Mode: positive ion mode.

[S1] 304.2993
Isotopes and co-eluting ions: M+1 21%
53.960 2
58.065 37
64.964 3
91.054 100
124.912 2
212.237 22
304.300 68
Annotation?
Composition C21H38N+; not identified further. It comes off at 19.3 min. Energy setting: 50.
Peak formulas, by exact mass: 304.300: C21H38N+ (precursor); 212.237: C14H30N+ loss of C7H8; 91.054: C7H7+; 58.065: C3H8N+

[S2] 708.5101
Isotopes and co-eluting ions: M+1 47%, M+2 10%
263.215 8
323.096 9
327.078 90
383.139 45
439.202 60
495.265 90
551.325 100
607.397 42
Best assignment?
Unassigned. It comes off at 19.3 min. Energy setting: 50.

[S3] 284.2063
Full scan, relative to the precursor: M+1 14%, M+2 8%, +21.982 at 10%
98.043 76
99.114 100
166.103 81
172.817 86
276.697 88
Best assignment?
No annotation. It comes off at 19.3 min. Energy setting: 50.

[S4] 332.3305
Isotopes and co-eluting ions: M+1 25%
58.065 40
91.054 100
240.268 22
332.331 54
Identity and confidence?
[M]+ of C23H42N: Benzyl-dimethyl-tetradecylammonium, CCCCCCCCCCCCCC[N+](C)(C)Cc1ccccc1, or an isomer much like it. It comes off at 19.3 min. Energy setting: 50.
Structure candidates for C23H42N [M]+, most likely first: Benzyl-dimethyl-tetradecylammonium, CCCCCCCCCCCCCC[N+](C)(C)Cc1ccccc1: 0.97; not listed: 0.03
Peak formulas, by exact mass: 332.331: C23H42N+ (precursor); 240.268: C16H34N+ loss of C7H8; 91.054: C7H7+; 58.065: C3H8N+

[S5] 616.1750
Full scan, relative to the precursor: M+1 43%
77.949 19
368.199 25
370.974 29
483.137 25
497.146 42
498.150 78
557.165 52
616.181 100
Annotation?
Unknown. It comes off at 19.3 min. Energy setting: 50.

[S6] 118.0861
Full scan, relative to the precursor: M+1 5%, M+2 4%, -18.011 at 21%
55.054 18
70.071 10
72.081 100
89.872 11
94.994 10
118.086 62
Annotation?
Composition C5H12NO2+; not identified further. It comes off at 19.3 min. Energy setting: 50.
Peak formulas, by exact mass: 118.086: C5H12NO2+ (precursor); 72.081: C4H10N+ loss of CH2O2; 55.054: C4H7+ loss of CH5NO2

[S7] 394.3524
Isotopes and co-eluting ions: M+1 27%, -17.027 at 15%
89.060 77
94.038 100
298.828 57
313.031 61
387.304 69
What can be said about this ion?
Unassigned. It comes off at 19.3 min. Energy setting: 50.

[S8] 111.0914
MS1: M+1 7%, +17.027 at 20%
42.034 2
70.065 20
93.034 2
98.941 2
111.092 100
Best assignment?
Composition C6H11N2+; not identified further. It comes off at 19.3 min. Energy setting: 50.
Peak formulas, by exact mass: 111.092: C6H11N2+ (precursor); 70.065: C4H8N+ loss of C2H3N; 42.034: C2H4N+ loss of C4H7N

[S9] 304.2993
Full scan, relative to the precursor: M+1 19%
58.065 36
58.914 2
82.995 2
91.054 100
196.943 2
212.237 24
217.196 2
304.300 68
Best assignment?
Composition C21H38N+; not identified further. It comes off at 19.4 min. Energy setting: 50.
Peak formulas, by exact mass: 304.300: C21H38N+ (precursor); 212.237: C14H30N+ loss of C7H8; 91.054: C7H7+; 58.065: C3H8N+

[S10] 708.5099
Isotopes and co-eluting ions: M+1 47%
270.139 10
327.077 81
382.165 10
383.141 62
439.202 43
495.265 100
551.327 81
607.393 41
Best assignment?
No confident match or formula. It comes off at 19.4 min. Energy setting: 50.

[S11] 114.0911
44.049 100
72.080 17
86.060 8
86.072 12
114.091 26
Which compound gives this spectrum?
Composition C6H12NO+; not identified further. It comes off at 19.4 min. Energy setting: 50.
Peak formulas, by exact mass: 114.091: C6H12NO+ (precursor); 86.060: C4H8NO+ loss of C2H4; 72.080: C4H10N+ loss of C2H2O; 44.049: C2H6N+ loss of C4H6O

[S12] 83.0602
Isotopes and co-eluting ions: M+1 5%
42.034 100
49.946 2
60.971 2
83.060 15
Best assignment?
Composition C4H7N2+; not identified further. May be an in-source fragment. It comes off at 19.4 min. Energy setting: 50.
Peak formulas, by exact mass: 83.060: C4H7N2+ (precursor); 42.034: C2H4N+ loss of C2H3N

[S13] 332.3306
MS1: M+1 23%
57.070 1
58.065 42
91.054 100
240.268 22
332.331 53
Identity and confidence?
[M]+ of C23H42N: Benzyl-dimethyl-tetradecylammonium, CCCCCCCCCCCCCC[N+](C)(C)Cc1ccccc1, or an isomer much like it. Likely class: Benzene and substituted derivatives. It comes off at 19.4 min. Energy setting: 50.
Structure candidates for C23H42N [M]+, most likely first: Benzyl-dimethyl-tetradecylammonium, CCCCCCCCCCCCCC[N+](C)(C)Cc1ccccc1: 0.96; not listed: 0.04
Peak formulas, by exact mass: 332.331: C23H42N+ (precursor); 240.268: C16H34N+ loss of C7H8; 91.054: C7H7+; 58.065: C3H8N+

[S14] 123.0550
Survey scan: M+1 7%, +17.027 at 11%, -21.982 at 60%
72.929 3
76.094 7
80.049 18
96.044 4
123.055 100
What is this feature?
C6H7N2O+; most likely C6H6N2O as [M+H]+. No structure assigned. It comes off at 19.4 min. Energy setting: 50.
Structure candidates for C6H6N2O [M+H]+, most likely first: Nicotinamide, NC(=O)c1cccnc1: 0.30; Isonicotinamide, NC(=O)c1ccncc1: 0.30; not listed: 0.40
Peak formulas, by exact mass: 123.055: C6H7N2O+ (precursor); 96.044: C5H6NO+ loss of HCN; 80.049: C5H6N+ loss of HNCO

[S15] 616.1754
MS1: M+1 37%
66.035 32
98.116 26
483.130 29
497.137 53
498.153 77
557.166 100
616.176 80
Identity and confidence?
Unassigned. It comes off at 19.4 min. Energy setting: 50.

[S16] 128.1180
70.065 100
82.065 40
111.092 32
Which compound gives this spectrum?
Composition C6H14N3+; not identified further. It comes off at 19.4 min. Energy setting: 50.
Peak formulas, by exact mass: 111.092: C6H11N2+ loss of NH3; 82.065: C5H8N+ loss of CH6N2; 70.065: C4H8N+ loss of C2H6N2

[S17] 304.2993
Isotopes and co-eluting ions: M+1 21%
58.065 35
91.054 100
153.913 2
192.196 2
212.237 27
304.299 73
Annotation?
Composition C21H38N+; not identified further. It comes off at 19.4 min. Energy setting: 50.
Peak formulas, by exact mass: 304.299: C21H38N+ (precursor); 212.237: C14H30N+ loss of C7H8; 91.054: C7H7+; 58.065: C3H8N+

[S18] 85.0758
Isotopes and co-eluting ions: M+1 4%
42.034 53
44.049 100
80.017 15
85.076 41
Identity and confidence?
Composition C4H9N2+; not identified further. It comes off at 19.4 min. Energy setting: 50.
Peak formulas, by exact mass: 85.076: C4H9N2+ (precursor); 44.049: C2H6N+ loss of C2H3N; 42.034: C2H4N+ loss of C2H5N

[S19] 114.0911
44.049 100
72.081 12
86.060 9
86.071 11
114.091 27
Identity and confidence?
Composition C6H12NO+; not identified further. It comes off at 19.5 min. Energy setting: 50.
Peak formulas, by exact mass: 114.091: C6H12NO+ (precursor); 86.060: C4H8NO+ loss of C2H4; 72.081: C4H10N+ loss of C2H2O; 44.049: C2H6N+ loss of C4H6O

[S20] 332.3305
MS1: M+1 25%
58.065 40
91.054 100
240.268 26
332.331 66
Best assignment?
[M]+ of C23H42N: Benzyl-dimethyl-tetradecylammonium, CCCCCCCCCCCCCC[N+](C)(C)Cc1ccccc1, or an isomer much like it. Likely class: Benzene and substituted derivatives. It comes off at 19.5 min. Energy setting: 50.
Structure candidates for C23H42N [M]+, most likely first: Benzyl-dimethyl-tetradecylammonium, CCCCCCCCCCCCCC[N+](C)(C)Cc1ccccc1: 0.97; not listed: 0.03
Peak formulas, by exact mass: 332.331: C23H42N+ (precursor); 240.268: C16H34N+ loss of C7H8; 91.054: C7H7+; 58.065: C3H8N+

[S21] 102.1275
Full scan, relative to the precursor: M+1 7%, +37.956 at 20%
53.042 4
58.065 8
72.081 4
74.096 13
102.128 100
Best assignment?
C6H16N+; most likely C6H15N as [M+H]+. No structure assigned. It comes off at 19.5 min. Energy setting: 50.
Structure candidates for C6H15N [M+H]+, most likely first: Triethylamine, CCN(CC)CC: 0.49; not listed: 0.51
Peak formulas, by exact mass: 102.128: C6H16N+ (precursor); 74.096: C4H12N+ loss of C2H4; 72.081: C4H10N+ loss of C2H6; 58.065: C3H8N+ loss of C3H8

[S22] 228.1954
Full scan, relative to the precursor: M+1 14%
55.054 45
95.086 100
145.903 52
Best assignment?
Composition C13H26NO2+; not identified further. It comes off at 19.5 min. Energy setting: 50.
Peak formulas, by exact mass: 95.086: C7H11+; 55.054: C4H7+

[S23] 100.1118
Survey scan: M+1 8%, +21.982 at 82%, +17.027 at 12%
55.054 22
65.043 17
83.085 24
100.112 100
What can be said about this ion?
Composition C6H14N+; not identified further. It comes off at 19.5 min. Energy setting: 50.
Peak formulas, by exact mass: 100.112: C6H14N+ (precursor); 83.085: C6H11+ loss of NH3; 55.054: C4H7+ loss of C2H7N

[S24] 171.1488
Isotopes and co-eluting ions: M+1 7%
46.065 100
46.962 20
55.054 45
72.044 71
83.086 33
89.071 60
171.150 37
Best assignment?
Best structure, with high confidence: 3-Cyclohexyl-1,1-dimethylurea, CN(C)C(=O)NC1CCCCC1 (C9H18N2O, [M+H]+). It comes off at 19.5 min. Energy setting: 50.
Structure candidates for C9H18N2O [M+H]+, most likely first: 3-Cyclohexyl-1,1-dimethylurea, CN(C)C(=O)NC1CCCCC1: 0.92; not listed: 0.08
Peak formulas, by exact mass: 171.150: C9H19N2O+ (precursor); 89.071: C3H9N2O+ loss of C6H10; 83.086: C6H11+ (*C1CCCCC1); 72.044: C3H6NO+ loss of C6H13N; 55.054: C4H7+; 46.065: C2H8N+

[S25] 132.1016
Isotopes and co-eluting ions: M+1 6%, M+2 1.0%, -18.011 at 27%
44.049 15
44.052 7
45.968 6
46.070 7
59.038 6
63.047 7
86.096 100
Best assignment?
C6H14NO2+; most likely C6H13NO2 as [M+H]+. No structure assigned. Likely class: Carboxylic acids and derivatives. It comes off at 19.5 min. Energy setting: 50.
Structure candidates for C6H13NO2 [M+H]+, most likely first: Leucine, CC(C)CC(N)C(=O)O: 0.25; not listed: 0.75
Peak formulas, by exact mass: 86.096: C5H12N+ loss of CH2O2; 44.049: C2H6N+ loss of C4H8O2

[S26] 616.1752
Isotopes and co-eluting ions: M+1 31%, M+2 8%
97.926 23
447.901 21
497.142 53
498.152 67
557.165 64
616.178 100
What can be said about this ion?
No confident match or formula. It comes off at 19.5 min. Energy setting: 50.

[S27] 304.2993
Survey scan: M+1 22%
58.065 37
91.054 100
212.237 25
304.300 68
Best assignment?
[M]+ of C21H38N: Benzododecinium, CCCCCCCCCCCC[N+](C)(C)Cc1ccccc1, or an isomer much like it. It comes off at 19.5 min. Energy setting: 50.
Structure candidates for C21H38N [M]+, most likely first: Benzododecinium, CCCCCCCCCCCC[N+](C)(C)Cc1ccccc1: 0.97; not listed: 0.03
Peak formulas, by exact mass: 304.300: C21H38N+ (precursor); 212.237: C14H30N+ loss of C7H8; 91.054: C7H7+; 58.065: C3H8N+

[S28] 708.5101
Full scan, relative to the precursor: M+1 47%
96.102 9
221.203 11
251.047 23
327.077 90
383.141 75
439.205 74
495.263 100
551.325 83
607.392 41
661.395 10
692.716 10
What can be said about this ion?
Unassigned. It comes off at 19.5 min. Energy setting: 50.

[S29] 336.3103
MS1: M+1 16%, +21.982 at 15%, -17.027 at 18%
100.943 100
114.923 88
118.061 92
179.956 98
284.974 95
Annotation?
Not annotated. It comes off at 19.5 min. Energy setting: 50.

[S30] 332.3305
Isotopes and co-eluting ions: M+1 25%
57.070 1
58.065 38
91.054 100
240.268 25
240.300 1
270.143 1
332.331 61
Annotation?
Composition C23H42N+; not identified further. It comes off at 19.5 min. Energy setting: 50.
Peak formulas, by exact mass: 332.331: C23H42N+ (precursor); 240.268: C16H34N+ loss of C7H8; 91.054: C7H7+; 58.065: C3H8N+

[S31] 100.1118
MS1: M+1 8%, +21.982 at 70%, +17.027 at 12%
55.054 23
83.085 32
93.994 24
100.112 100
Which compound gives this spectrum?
Composition C6H14N+; not identified further. It comes off at 19.5 min. Energy setting: 50.
Peak formulas, by exact mass: 100.112: C6H14N+ (precursor); 83.085: C6H11+ loss of NH3; 55.054: C4H7+ loss of C2H7N

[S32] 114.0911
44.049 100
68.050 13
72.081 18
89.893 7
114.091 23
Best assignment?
Composition C6H12NO+; not identified further. It comes off at 19.5 min. Energy setting: 50.
Peak formulas, by exact mass: 114.091: C6H12NO+ (precursor); 72.081: C4H10N+ loss of C2H2O; 68.050: C4H6N+ loss of C2H6O; 44.049: C2H6N+ loss of C4H6O

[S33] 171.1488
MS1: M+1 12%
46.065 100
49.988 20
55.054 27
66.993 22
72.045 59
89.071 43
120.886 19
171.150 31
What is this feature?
C9H19N2O+; most likely C9H18N2O as [M+H]+. No structure assigned. It comes off at 19.6 min. Energy setting: 50.
Structure candidates for C9H18N2O [M+H]+, most likely first: 3-Cyclohexyl-1,1-dimethylurea, CN(C)C(=O)NC1CCCCC1: 0.30; not listed: 0.70
Peak formulas, by exact mass: 171.150: C9H19N2O+ (precursor); 89.071: C3H9N2O+ loss of C6H10; 72.045: C3H6NO+ loss of C6H13N; 55.054: C4H7+; 46.065: C2H8N+

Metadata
Mass spectrometer: Thermo Orbitrap Exploris 240
Run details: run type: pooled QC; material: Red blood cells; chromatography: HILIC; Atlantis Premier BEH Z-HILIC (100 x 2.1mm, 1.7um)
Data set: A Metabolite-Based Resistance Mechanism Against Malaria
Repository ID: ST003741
